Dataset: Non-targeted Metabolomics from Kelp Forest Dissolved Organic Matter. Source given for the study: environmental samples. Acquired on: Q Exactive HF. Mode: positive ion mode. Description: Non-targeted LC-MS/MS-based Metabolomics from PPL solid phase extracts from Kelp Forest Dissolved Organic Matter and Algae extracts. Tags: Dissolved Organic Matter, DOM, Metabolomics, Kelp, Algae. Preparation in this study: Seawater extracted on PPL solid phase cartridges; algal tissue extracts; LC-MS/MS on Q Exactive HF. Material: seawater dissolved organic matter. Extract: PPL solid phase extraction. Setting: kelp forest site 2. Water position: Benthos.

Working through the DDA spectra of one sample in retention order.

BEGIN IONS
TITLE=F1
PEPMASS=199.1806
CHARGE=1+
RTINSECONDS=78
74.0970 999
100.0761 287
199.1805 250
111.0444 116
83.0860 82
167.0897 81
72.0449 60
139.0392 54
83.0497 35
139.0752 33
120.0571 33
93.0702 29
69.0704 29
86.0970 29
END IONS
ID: Ion C11H23N2O+, likely [M+H]+ of C11H22N2O; structure open.
Fragment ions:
  m/z 72.0449 C3H6NO+
  m/z 74.0970 C4H12N+
  m/z 83.0860 C6H11+
  m/z 100.0761 C5H10NO+ (C6H13N lost)
  m/z 199.1805 C11H23N2O+ precursor
Possible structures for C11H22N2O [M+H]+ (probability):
  20% 3-cyclohexyl-1,1-diethylurea, CCN(CC)C(=O)NC1CCCCC1
  80% something else

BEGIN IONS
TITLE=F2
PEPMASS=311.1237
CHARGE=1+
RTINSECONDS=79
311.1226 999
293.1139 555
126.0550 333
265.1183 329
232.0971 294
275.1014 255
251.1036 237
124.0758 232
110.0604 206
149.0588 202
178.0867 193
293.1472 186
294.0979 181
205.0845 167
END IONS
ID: Ion formula C14H19N2O6+; adduct and structure open.
Fragment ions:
  m/z 110.0604 C6H8NO+
  m/z 124.0758 C7H10NO+
  m/z 126.0550 C6H8NO2+
  m/z 178.0867 C10H12NO2+
  m/z 232.0971 C13H14NO3+ (CH5NO3 lost)
  m/z 251.1036 C12H15N2O4+ (C2H4O2 lost)
  m/z 265.1183 C13H17N2O4+ (CH2O2 lost)
  m/z 293.1139 C14H17N2O5+ (H2O lost)
  m/z 294.0979 C14H16NO6+ (NH3 lost)
  m/z 311.1226 C14H19N2O6+ precursor

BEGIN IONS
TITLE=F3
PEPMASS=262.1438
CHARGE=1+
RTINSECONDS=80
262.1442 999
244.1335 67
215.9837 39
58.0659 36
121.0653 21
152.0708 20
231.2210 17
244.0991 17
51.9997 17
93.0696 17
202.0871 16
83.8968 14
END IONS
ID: Ion formula C15H20NO3+; adduct and structure open.
Fragment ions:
  m/z 58.0659 C3H8N+
  m/z 93.0696 C7H9+
  m/z 121.0653 C8H9O+
  m/z 152.0708 C8H10NO2+
  m/z 202.0871 C12H12NO2+ (C3H8O lost)
  m/z 244.1335 C15H18NO2+ (H2O lost)
  m/z 262.1442 C15H20NO3+ precursor
Possible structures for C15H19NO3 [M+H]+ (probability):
  9% O=C(CN1C2CCC1CC(O)C2)c1ccc(O)cc1
  4% Cc1ccc2c(CN(C)CCO)cc(=O)oc2c1C
  87% something else

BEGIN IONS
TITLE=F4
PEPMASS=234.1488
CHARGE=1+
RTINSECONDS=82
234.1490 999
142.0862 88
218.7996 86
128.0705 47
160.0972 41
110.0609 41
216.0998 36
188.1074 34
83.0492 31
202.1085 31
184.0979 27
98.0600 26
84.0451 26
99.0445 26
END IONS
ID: Ion formula C14H20NO2+; adduct and structure open.
Fragment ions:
  m/z 83.0492 C5H7O+
  m/z 84.0451 C4H6NO+
  m/z 98.0600 C5H8NO+
  m/z 99.0445 C5H7O2+
  m/z 110.0609 C6H8NO+
  m/z 128.0705 C6H10NO2+
  m/z 142.0862 C7H12NO2+ (C7H8 lost)
  m/z 188.1074 C12H14NO+ (C2H6O lost)
  m/z 234.1490 C14H20NO2+ precursor

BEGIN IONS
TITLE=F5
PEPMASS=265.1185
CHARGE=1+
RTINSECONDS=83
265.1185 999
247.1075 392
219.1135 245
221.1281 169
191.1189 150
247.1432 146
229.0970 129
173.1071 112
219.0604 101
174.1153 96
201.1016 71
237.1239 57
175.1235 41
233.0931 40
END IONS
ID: Ion formula C13H17N2O4+; adduct and structure open.
Fragment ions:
  m/z 173.1071 C11H13N2+ (C2H4O4 lost)
  m/z 174.1153 C11H14N2+•
  m/z 175.1235 C11H15N2+ (C2H2O4 lost)
  m/z 191.1189 C11H15N2O+ (C2H2O3 lost)
  m/z 219.1135 C12H15N2O2+ (CH2O2 lost)
  m/z 221.1281 C12H17N2O2+ (CO2 lost)
  m/z 229.0970 C13H13N2O2+ (2 H2O lost)
  m/z 233.0931 C12H13N2O3+ (CH4O lost)
  m/z 237.1239 C12H17N2O3+ (CO lost)
  m/z 247.1075 C13H15N2O3+ (H2O lost)
  m/z 265.1185 C13H17N2O4+ precursor

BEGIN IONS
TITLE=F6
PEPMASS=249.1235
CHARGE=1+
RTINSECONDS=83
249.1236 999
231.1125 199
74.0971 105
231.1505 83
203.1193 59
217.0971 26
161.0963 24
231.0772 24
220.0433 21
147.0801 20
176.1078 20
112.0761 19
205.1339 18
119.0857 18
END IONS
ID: Ion formula C13H17N2O3+; adduct and structure open.
Fragment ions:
  m/z 74.0971 C4H12N+
  m/z 112.0761 C6H10NO+
  m/z 119.0857 C9H11+
  m/z 147.0801 C10H11O+
  m/z 161.0963 C11H13O+ (C2H4N2O2 lost)
  m/z 176.1078 C11H14NO+ (C2H3NO2 lost)
  m/z 203.1193 C12H15N2O+ (CH2O2 lost)
  m/z 205.1339 C12H17N2O+ (CO2 lost)
  m/z 217.0971 C12H13N2O2+ (CH4O lost)
  m/z 231.1125 C13H15N2O2+ (H2O lost)
  m/z 249.1236 C13H17N2O3+ precursor

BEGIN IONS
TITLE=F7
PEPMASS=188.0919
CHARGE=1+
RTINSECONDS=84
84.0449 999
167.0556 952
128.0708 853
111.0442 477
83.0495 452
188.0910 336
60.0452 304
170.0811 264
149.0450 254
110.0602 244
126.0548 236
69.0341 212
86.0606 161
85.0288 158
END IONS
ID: Ion formula C8H14NO4+; adduct and structure open. Likely class: Organooxygen compounds.
Fragment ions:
  m/z 60.0452 C2H6NO+
  m/z 69.0341 C4H5O+
  m/z 83.0495 C5H7O+
  m/z 84.0449 C4H6NO+
  m/z 85.0288 C4H5O2+
  m/z 86.0606 C4H8NO+
  m/z 110.0602 C6H8NO+ (C2H6O3 lost)
  m/z 111.0442 C6H7O2+ (C2H7NO2 lost)
  m/z 126.0548 C6H8NO2+ (C2H6O2 lost)
  m/z 128.0708 C6H10NO2+ (C2H4O2 lost)
  m/z 170.0811 C8H12NO3+ (H2O lost)
  m/z 188.0910 C8H14NO4+ precursor
Possible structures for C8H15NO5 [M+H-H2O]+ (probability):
  30% 2-(Acetylamino)-2,6-Dideoxy-Alpha-Galactopyranose, CC(=O)NC1C(O)OC(C)C(O)C1O
  17% 3-acetamido-3,6-dideoxy-glucose, CC(=O)NC1C(O)C(C)OC(O)C1O
  53% something else

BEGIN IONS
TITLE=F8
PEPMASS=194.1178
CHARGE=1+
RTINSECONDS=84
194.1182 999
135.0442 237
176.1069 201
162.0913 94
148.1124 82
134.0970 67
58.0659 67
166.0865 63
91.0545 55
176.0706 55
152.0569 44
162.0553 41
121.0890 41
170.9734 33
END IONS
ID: Ion formula C11H16NO2+; adduct and structure open.
Fragment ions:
  m/z 58.0659 C3H8N+
  m/z 91.0545 C7H7+
  m/z 121.0890 C8H11N+•
  m/z 134.0970 C9H12N+ (C2H4O2 lost)
  m/z 135.0442 C8H7O2+ (C3H9N lost)
  m/z 148.1124 C10H14N+ (CH2O2 lost)
  m/z 162.0913 C10H12NO+ (CH4O lost)
  m/z 166.0865 C9H12NO2+ (C2H4 lost)
  m/z 176.1069 C11H14NO+ (H2O lost)
  m/z 194.1182 C11H16NO2+ precursor

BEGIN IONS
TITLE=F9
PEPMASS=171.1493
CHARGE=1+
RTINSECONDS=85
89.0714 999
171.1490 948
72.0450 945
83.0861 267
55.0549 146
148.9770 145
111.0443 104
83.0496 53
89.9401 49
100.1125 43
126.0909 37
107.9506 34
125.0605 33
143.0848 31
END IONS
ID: Ion C9H19N2O+, likely [M+H]+ of C9H18N2O; structure open.
Fragment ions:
  m/z 55.0549 C4H7+
  m/z 72.0450 C3H6NO+ (C6H13N lost)
  m/z 83.0496 C5H7O+ (C4H12N2 lost)
  m/z 83.0861 C6H11+ (C3H8N2O lost)
  m/z 89.0714 C3H9N2O+ (C6H10 lost)
  m/z 100.1125 C6H14N+ (C3H5NO lost)
  m/z 171.1490 C9H19N2O+ precursor
Possible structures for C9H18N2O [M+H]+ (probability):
  34% 3-Cyclohexyl-1,1-dimethylurea, CN(C)C(=O)NC1CCCCC1
  66% something else

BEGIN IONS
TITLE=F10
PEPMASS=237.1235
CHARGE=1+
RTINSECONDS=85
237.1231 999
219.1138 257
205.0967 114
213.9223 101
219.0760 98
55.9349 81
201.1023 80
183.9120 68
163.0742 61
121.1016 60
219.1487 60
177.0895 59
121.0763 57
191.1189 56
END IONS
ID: Ion formula C12H17N2O3+; adduct and structure open.
Fragment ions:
  m/z 121.0763 C7H9N2+
  m/z 121.1016 C9H13+
  m/z 191.1189 C11H15N2O+ (CH2O2 lost)
  m/z 201.1023 C12H13N2O+ (2 H2O lost)
  m/z 205.0967 C11H13N2O2+ (CH4O lost)
  m/z 219.1138 C12H15N2O2+ (H2O lost)
  m/z 237.1231 C12H17N2O3+ precursor

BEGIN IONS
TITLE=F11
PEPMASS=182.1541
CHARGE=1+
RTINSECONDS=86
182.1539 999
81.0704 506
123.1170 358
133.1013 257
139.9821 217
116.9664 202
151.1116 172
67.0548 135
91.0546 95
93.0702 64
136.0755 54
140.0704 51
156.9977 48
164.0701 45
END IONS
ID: Ion formula C11H20NO+; adduct and structure open.
Fragment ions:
  m/z 67.0548 C5H7+
  m/z 81.0704 C6H9+
  m/z 91.0546 C7H7+ (C4H13NO lost)
  m/z 93.0702 C7H9+ (C4H11NO lost)
  m/z 123.1170 C9H15+ (C2H5NO lost)
  m/z 133.1013 C10H13+ (CH7NO lost)
  m/z 151.1116 C10H15O+ (CH5N lost)
  m/z 182.1539 C11H20NO+ precursor

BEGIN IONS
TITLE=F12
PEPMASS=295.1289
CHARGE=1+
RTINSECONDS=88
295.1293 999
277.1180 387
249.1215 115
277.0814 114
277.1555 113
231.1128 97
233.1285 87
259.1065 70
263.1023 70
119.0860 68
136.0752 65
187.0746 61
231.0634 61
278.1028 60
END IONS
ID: Ion formula C14H19N2O5+; adduct and structure open.
Fragment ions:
  m/z 119.0860 C9H11+
  m/z 136.0752 C8H10NO+
  m/z 231.1128 C13H15N2O2+ (CH2O2 + H2O lost)
  m/z 233.1285 C13H17N2O2+ (CH2O3 lost)
  m/z 277.1180 C14H17N2O4+ (H2O lost)
  m/z 278.1028 C14H16NO5+ (NH3 lost)
  m/z 295.1293 C14H19N2O5+ precursor

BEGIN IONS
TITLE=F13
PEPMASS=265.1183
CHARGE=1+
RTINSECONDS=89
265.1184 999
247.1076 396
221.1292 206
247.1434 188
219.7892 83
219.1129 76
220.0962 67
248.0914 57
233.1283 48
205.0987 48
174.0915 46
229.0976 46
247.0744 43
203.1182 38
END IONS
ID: Ion formula C13H17N2O4+; adduct and structure open.
Fragment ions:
  m/z 174.0915 C11H12NO+ (C2H5NO3 lost)
  m/z 203.1182 C12H15N2O+ (CH2O3 lost)
  m/z 219.1129 C12H15N2O2+ (CH2O2 lost)
  m/z 221.1292 C12H17N2O2+ (CO2 lost)
  m/z 229.0976 C13H13N2O2+ (2 H2O lost)
  m/z 247.1076 C13H15N2O3+ (H2O lost)
  m/z 248.0914 C13H14NO4+ (NH3 lost)
  m/z 265.1184 C13H17N2O4+ precursor

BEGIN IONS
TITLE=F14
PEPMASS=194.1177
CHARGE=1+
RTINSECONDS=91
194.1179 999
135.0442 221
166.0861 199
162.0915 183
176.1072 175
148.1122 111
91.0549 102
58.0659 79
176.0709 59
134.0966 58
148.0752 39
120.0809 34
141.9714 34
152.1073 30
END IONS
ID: Ion formula C11H16NO2+; adduct and structure open.
Fragment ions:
  m/z 58.0659 C3H8N+
  m/z 91.0549 C7H7+
  m/z 120.0809 C8H10N+ (C3H6O2 lost)
  m/z 134.0966 C9H12N+ (C2H4O2 lost)
  m/z 135.0442 C8H7O2+ (C3H9N lost)
  m/z 148.0752 C9H10NO+ (C2H6O lost)
  m/z 148.1122 C10H14N+ (CH2O2 lost)
  m/z 152.1073 C9H14NO+ (C2H2O lost)
  m/z 162.0915 C10H12NO+ (CH4O lost)
  m/z 166.0861 C9H12NO2+ (C2H4 lost)
  m/z 176.1072 C11H14NO+ (H2O lost)
  m/z 194.1179 C11H16NO2+ precursor

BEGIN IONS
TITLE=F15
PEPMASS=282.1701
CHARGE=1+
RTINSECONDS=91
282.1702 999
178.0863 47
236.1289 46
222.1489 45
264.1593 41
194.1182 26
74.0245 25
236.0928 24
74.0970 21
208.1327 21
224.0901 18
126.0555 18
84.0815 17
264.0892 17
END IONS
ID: Ion formula C15H24NO4+; adduct and structure open.
Fragment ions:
  m/z 74.0245 C2H4NO2+
  m/z 74.0970 C4H12N+
  m/z 84.0815 C5H10N+
  m/z 126.0555 C6H8NO2+
  m/z 178.0863 C10H12NO2+
  m/z 194.1182 C11H16NO2+ (C4H8O2 lost)
  m/z 222.1489 C13H20NO2+ (C2H4O2 lost)
  m/z 236.1289 C13H18NO3+ (C2H6O lost)
  m/z 264.1593 C15H22NO3+ (H2O lost)
  m/z 282.1702 C15H24NO4+ precursor

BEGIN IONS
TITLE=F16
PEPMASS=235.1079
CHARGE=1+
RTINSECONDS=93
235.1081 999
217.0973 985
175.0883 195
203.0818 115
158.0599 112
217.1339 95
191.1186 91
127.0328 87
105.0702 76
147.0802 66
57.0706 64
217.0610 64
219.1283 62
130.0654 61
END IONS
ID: Ion formula C12H15N2O3+; adduct and structure open.
Fragment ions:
  m/z 57.0706 C4H9+
  m/z 105.0702 C8H9+
  m/z 130.0654 C9H8N+
  m/z 147.0802 C10H11O+ (C2H4N2O2 lost)
  m/z 158.0599 C10H8NO+ (C2H7NO2 lost)
  m/z 191.1186 C11H15N2O+ (CO2 lost)
  m/z 203.0818 C11H11N2O2+ (CH4O lost)
  m/z 217.0973 C12H13N2O2+ (H2O lost)
  m/z 235.1081 C12H15N2O3+ precursor

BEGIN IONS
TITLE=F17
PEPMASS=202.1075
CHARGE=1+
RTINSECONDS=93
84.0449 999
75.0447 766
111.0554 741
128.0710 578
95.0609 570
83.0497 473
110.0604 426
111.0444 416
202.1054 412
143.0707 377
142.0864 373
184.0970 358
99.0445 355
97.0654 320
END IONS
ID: Ion formula C9H16NO4+; adduct and structure open.
Fragment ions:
  m/z 75.0447 C3H7O2+
  m/z 83.0497 C5H7O+
  m/z 84.0449 C4H6NO+
  m/z 97.0654 C6H9O+
  m/z 99.0445 C5H7O2+
  m/z 110.0604 C6H8NO+ (C3H8O3 lost)
  m/z 111.0444 C6H7O2+ (C3H9NO2 lost)
  m/z 128.0710 C6H10NO2+ (C3H6O2 lost)
  m/z 142.0864 C7H12NO2+ (C2H4O2 lost)
  m/z 143.0707 C7H11O3+ (C2H5NO lost)
  m/z 184.0970 C9H14NO3+ (H2O lost)

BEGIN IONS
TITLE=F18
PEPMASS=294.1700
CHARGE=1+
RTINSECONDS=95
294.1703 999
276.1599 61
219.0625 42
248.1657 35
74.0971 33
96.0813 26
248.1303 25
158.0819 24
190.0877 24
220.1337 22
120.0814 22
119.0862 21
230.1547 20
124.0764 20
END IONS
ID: Ion formula C16H24NO4+; adduct and structure open.
Fragment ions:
  m/z 74.0971 C4H12N+
  m/z 96.0813 C6H10N+
  m/z 119.0862 C9H11+
  m/z 120.0814 C8H10N+
  m/z 124.0764 C7H10NO+
  m/z 158.0819 C7H12NO3+
  m/z 190.0877 C11H12NO2+
  m/z 220.1337 C13H18NO2+ (C3H6O2 lost)
  m/z 230.1547 C15H20NO+ (CH2O2 + H2O lost)
  m/z 248.1657 C15H22NO2+ (CH2O2 lost)
  m/z 276.1599 C16H22NO3+ (H2O lost)
  m/z 294.1703 C16H24NO4+ precursor

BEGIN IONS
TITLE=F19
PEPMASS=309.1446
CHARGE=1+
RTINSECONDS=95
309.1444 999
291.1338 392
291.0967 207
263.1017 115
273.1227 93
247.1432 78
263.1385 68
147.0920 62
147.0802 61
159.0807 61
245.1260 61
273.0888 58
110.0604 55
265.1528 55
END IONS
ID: Ion formula C15H21N2O5+; adduct and structure open.
Fragment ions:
  m/z 110.0604 C6H8NO+
  m/z 147.0802 C10H11O+
  m/z 147.0920 C9H11N2+
  m/z 159.0807 C11H11O+
  m/z 291.1338 C15H19N2O4+ (H2O lost)
  m/z 309.1444 C15H21N2O5+ precursor

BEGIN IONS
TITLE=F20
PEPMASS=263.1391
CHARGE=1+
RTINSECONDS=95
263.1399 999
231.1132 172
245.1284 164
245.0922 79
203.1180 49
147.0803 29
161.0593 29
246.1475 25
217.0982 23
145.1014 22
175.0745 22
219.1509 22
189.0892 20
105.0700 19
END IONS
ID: Ion formula C14H19N2O3+; adduct and structure open.
Fragment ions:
  m/z 105.0700 C8H9+
  m/z 145.1014 C11H13+
  m/z 147.0803 C10H11O+
  m/z 161.0593 C10H9O2+
  m/z 203.1180 C12H15N2O+ (C2H4O2 lost)
  m/z 217.0982 C12H13N2O2+ (C2H6O lost)
  m/z 231.1132 C13H15N2O2+ (CH4O lost)
  m/z 245.1284 C14H17N2O2+ (H2O lost)
  m/z 263.1399 C14H19N2O3+ precursor

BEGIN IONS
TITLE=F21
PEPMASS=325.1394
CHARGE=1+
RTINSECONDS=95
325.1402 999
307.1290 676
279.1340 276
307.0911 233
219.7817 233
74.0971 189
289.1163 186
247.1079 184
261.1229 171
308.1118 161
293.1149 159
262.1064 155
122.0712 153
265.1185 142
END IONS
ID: Ion formula C15H21N2O6+; adduct and structure open.
Fragment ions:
  m/z 74.0971 C4H12N+
  m/z 247.1079 C13H15N2O3+ (C2H6O3 lost)
  m/z 265.1185 C13H17N2O4+ (C2H4O2 lost)
  m/z 279.1340 C14H19N2O4+ (CH2O2 lost)
  m/z 293.1149 C14H17N2O5+ (CH4O lost)
  m/z 307.1290 C15H19N2O5+ (H2O lost)
  m/z 325.1402 C15H21N2O6+ precursor

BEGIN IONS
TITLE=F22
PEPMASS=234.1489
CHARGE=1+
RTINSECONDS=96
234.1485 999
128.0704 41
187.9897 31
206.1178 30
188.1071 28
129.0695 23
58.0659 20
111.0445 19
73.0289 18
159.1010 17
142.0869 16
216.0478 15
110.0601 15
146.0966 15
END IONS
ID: Ion formula C14H20NO2+; adduct and structure open.
Fragment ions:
  m/z 58.0659 C3H8N+
  m/z 73.0289 C3H5O2+
  m/z 110.0601 C6H8NO+
  m/z 111.0445 C6H7O2+
  m/z 128.0704 C6H10NO2+
  m/z 129.0695 C10H9+
  m/z 142.0869 C7H12NO2+ (C7H8 lost)
  m/z 146.0966 C10H12N+ (C4H8O2 lost)
  m/z 188.1071 C12H14NO+ (C2H6O lost)
  m/z 206.1178 C12H16NO2+ (C2H4 lost)
  m/z 234.1485 C14H20NO2+ precursor

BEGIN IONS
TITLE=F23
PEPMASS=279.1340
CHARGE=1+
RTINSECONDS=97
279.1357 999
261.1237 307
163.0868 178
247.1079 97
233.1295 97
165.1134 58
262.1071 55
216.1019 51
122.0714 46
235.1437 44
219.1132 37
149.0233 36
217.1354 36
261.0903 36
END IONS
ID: Ion formula C14H19N2O4+; adduct and structure open.
Fragment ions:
  m/z 149.0233 C8H5O3+
  m/z 163.0868 C9H11N2O+
  m/z 216.1019 C13H14NO2+ (CH5NO2 lost)
  m/z 219.1132 C12H15N2O2+ (C2H4O2 lost)
  m/z 233.1295 C13H17N2O2+ (CH2O2 lost)
  m/z 247.1079 C13H15N2O3+ (CH4O lost)
  m/z 261.1237 C14H17N2O3+ (H2O lost)
  m/z 262.1071 C14H16NO4+ (NH3 lost)
  m/z 279.1357 C14H19N2O4+ precursor

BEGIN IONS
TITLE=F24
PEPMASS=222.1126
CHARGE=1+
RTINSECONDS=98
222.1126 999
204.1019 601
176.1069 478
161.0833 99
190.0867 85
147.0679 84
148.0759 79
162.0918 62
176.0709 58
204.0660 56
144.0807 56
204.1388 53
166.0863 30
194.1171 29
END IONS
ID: Ion C12H16NO3+, likely [M+H]+ of C12H15NO3; structure open.
Fragment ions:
  m/z 144.0807 C10H10N+ (C2H6O3 lost)
  m/z 147.0679 C9H9NO+•
  m/z 148.0759 C9H10NO+ (C3H6O2 lost)
  m/z 161.0833 C10H11NO+•
  m/z 162.0918 C10H12NO+ (C2H4O2 lost)
  m/z 166.0863 C9H12NO2+ (C3H4O lost)
  m/z 176.0709 C10H10NO2+ (C2H6O lost)
  m/z 176.1069 C11H14NO+ (CH2O2 lost)
  m/z 190.0867 C11H12NO2+ (CH4O lost)
  m/z 194.1171 C11H16NO2+ (CO lost)
  m/z 204.1019 C12H14NO2+ (H2O lost)
  m/z 222.1126 C12H16NO3+ precursor

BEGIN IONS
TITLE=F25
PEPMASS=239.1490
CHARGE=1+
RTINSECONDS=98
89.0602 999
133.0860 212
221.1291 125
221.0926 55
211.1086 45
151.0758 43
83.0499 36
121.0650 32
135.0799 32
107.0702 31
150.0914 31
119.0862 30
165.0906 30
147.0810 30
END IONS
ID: Ion formula C10H23O6+; adduct and structure open. May be an in-source fragment.
Fragment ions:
  m/z 89.0602 C4H9O2+
  m/z 133.0860 C6H13O3+
  m/z 151.0758 C9H11O2+ (CH12O4 lost)

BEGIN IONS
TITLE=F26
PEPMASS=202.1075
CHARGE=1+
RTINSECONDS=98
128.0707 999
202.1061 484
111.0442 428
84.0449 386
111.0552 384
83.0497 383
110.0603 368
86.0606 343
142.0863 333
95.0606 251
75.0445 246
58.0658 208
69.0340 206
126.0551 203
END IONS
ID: Ion formula C9H16NO4+; adduct and structure open.
Fragment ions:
  m/z 58.0658 C3H8N+
  m/z 69.0340 C4H5O+
  m/z 75.0445 C3H7O2+
  m/z 83.0497 C5H7O+
  m/z 84.0449 C4H6NO+
  m/z 86.0606 C4H8NO+
  m/z 110.0603 C6H8NO+ (C3H8O3 lost)
  m/z 111.0442 C6H7O2+ (C3H9NO2 lost)
  m/z 126.0551 C6H8NO2+ (C3H8O2 lost)
  m/z 128.0707 C6H10NO2+ (C3H6O2 lost)
  m/z 142.0863 C7H12NO2+ (C2H4O2 lost)
  m/z 202.1061 C9H16NO4+ precursor

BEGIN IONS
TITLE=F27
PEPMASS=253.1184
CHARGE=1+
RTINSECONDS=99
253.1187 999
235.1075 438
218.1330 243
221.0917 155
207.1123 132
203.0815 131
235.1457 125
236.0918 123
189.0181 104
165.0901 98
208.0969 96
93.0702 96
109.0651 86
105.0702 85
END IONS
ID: Ion formula C12H17N2O4+; adduct and structure open.
Fragment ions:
  m/z 93.0702 C7H9+
  m/z 105.0702 C8H9+
  m/z 109.0651 C7H9O+
  m/z 203.0815 C11H11N2O2+ (CH6O2 lost)
  m/z 208.0969 C11H14NO3+ (CH3NO lost)
  m/z 221.0917 C11H13N2O3+ (CH4O lost)
  m/z 235.1075 C12H15N2O3+ (H2O lost)
  m/z 236.0918 C12H14NO4+ (NH3 lost)
  m/z 253.1187 C12H17N2O4+ precursor
Possible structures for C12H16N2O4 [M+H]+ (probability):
  19% Epoxy-hexobarbital, CN1C(=O)NC(=O)C(C)(C23CCCCC2O3)C1=O
  13% CN1C(=O)NC(=O)C(C)(C2=CC(O)CCC2)C1=O
  8% 3-Hydroxyhexobarbital, CN1C(=O)N(O)C(=O)C(C)(C2=CCCCC2)C1=O
  4% 3-ethyl-2,5-pyrazinedipropanoic acid, CCc1nc(CCC(=O)O)cnc1CCC(=O)O
  3% CCC1(C2=CC(O)CCC2)C(=O)NC(=O)NC1=O
  53% something else

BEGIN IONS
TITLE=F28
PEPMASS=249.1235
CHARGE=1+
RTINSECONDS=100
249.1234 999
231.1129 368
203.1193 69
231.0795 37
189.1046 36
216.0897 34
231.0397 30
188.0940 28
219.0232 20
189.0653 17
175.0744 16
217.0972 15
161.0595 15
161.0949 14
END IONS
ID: Ion formula C13H17N2O3+; adduct and structure open.
Fragment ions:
  m/z 161.0595 C10H9O2+ (C3H8N2O lost)
  m/z 203.1193 C12H15N2O+ (CH2O2 lost)
  m/z 217.0972 C12H13N2O2+ (CH4O lost)
  m/z 231.1129 C13H15N2O2+ (H2O lost)
  m/z 249.1234 C13H17N2O3+ precursor
Possible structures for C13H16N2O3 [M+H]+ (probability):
  7% CC1=C(N2CC2)C(=O)C(CCO)=C(N2CC2)C1=O
  7% Cc1c(CO)c2c(n1C)C(=O)C=C(N(C)C)C2=O
  86% something else

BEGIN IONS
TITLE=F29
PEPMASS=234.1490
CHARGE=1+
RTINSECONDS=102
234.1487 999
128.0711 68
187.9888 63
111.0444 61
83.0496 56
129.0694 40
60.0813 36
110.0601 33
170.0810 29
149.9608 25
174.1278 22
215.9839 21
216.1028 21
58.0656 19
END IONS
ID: Ion formula C14H20NO2+; adduct and structure open.
Fragment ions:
  m/z 58.0656 C3H8N+
  m/z 60.0813 C3H10N+
  m/z 83.0496 C5H7O+
  m/z 110.0601 C6H8NO+
  m/z 111.0444 C6H7O2+
  m/z 128.0711 C6H10NO2+
  m/z 129.0694 C10H9+
  m/z 174.1278 C12H16N+ (C2H4O2 lost)
  m/z 234.1487 C14H20NO2+ precursor

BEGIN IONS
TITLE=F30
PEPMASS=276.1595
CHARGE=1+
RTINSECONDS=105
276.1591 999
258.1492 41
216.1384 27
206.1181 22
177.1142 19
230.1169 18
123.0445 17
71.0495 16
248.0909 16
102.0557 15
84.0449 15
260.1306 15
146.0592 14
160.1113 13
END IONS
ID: Ion formula C16H22NO3+; adduct and structure open.
Fragment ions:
  m/z 71.0495 C4H7O+
  m/z 84.0449 C4H6NO+
  m/z 102.0557 C4H8NO2+
  m/z 123.0445 C7H7O2+
  m/z 206.1181 C12H16NO2+ (C4H6O lost)
  m/z 216.1384 C14H18NO+ (C2H4O2 lost)
  m/z 258.1492 C16H20NO2+ (H2O lost)
  m/z 276.1591 C16H22NO3+ precursor
Possible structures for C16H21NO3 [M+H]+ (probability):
  16% Annotine, CC12CC34C5CCCN3CC=CC4(O)C1CC5OC2=O
  84% something else

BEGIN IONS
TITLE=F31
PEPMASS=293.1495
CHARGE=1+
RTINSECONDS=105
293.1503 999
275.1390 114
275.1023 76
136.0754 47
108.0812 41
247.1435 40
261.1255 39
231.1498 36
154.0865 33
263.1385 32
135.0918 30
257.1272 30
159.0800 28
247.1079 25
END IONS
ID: Ion formula C15H21N2O4+; adduct and structure open.
Fragment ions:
  m/z 108.0812 C7H10N+
  m/z 135.0918 C8H11N2+
  m/z 136.0754 C8H10NO+
  m/z 154.0865 C8H12NO2+
  m/z 159.0800 C11H11O+
  m/z 231.1498 C14H19N2O+ (CH2O3 lost)
  m/z 247.1079 C13H15N2O3+ (C2H6O lost)
  m/z 275.1390 C15H19N2O3+ (H2O lost)
  m/z 293.1503 C15H21N2O4+ precursor

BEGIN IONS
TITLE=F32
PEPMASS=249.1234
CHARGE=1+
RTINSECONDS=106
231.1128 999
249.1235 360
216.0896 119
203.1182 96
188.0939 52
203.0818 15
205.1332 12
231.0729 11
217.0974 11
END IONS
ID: Ion formula C13H17N2O3+; adduct and structure open.
Fragment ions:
  m/z 203.1182 C12H15N2O+ (CH2O2 lost)
  m/z 216.0896 C12H12N2O2+•
  m/z 231.1128 C13H15N2O2+ (H2O lost)
  m/z 249.1235 C13H17N2O3+ precursor

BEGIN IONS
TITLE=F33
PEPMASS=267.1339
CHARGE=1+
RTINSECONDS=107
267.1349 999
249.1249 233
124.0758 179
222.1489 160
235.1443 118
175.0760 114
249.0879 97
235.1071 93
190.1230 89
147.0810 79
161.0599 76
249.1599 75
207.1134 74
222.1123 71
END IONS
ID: Ion formula C13H19N2O4+; adduct and structure open.
Fragment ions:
  m/z 124.0758 C7H10NO+
  m/z 147.0810 C10H11O+
  m/z 161.0599 C10H9O2+
  m/z 175.0760 C11H11O2+ (C2H8N2O2 lost)
  m/z 190.1230 C12H16NO+ (CH3NO3 lost)
  m/z 207.1134 C11H15N2O2+ (C2H4O2 lost)
  m/z 222.1123 C12H16NO3+ (CH3NO lost)
  m/z 249.1249 C13H17N2O3+ (H2O lost)
  m/z 267.1349 C13H19N2O4+ precursor
